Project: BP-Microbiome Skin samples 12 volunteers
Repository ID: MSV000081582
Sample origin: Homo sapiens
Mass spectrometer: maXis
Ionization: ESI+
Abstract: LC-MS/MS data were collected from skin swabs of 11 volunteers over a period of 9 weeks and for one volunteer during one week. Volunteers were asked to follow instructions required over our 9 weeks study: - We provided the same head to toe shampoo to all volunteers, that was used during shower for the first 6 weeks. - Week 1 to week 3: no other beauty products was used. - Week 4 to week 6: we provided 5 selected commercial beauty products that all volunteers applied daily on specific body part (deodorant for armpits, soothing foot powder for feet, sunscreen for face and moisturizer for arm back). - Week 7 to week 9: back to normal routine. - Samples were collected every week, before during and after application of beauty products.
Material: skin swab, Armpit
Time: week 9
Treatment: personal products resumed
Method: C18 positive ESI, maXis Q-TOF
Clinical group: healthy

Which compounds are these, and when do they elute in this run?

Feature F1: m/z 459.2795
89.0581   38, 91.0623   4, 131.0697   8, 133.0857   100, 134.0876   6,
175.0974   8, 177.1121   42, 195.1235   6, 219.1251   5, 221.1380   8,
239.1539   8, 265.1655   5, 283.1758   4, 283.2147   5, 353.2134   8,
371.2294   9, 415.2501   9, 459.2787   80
C20H42O11, seen as [M+H]+; assigned to decaethylene glycol, OCCOCCOCCOCCOCCOCCOCCOCCOCCOCCO. Likely class: Organooxygen compounds. (p = 0.92). tR 2.76 min.
Candidates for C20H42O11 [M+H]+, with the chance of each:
- decaethylene glycol, OCCOCCOCCOCCOCCOCCOCCOCCOCCOCCO: 92%
- none of these: 8%

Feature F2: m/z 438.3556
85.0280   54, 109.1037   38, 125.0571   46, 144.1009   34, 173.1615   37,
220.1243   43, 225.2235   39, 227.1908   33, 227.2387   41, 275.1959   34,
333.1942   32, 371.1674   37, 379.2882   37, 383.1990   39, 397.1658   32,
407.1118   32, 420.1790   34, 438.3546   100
Fragments are those of a acylcarnitine. Mass fits CAR 19:2, C26H47NO4, as [M+H]+. tR 6.54 min.

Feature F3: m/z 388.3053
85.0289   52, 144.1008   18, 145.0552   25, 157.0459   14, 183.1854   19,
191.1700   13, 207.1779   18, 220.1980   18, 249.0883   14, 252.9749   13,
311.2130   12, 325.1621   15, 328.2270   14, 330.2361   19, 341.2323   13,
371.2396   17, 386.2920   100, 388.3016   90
[M+H]+ of CAR 14:0;O, C21H41NO5 (rule-based lipid annotation). tR 4.93 min.

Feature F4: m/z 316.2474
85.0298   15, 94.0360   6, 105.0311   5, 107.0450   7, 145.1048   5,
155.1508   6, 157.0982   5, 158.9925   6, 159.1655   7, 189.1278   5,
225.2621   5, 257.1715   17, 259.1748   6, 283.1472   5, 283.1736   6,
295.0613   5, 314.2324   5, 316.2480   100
acylcarnitine; CAR 10:0; C17H33NO4; [M+H]+. tR 4.49 min.

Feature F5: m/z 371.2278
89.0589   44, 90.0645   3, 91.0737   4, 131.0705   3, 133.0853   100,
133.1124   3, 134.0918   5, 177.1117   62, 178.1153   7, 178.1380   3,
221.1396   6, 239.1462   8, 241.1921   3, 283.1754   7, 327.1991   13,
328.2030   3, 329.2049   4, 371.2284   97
The ion is C16H35O9+. (p = 1.00). tR 2.53 min.
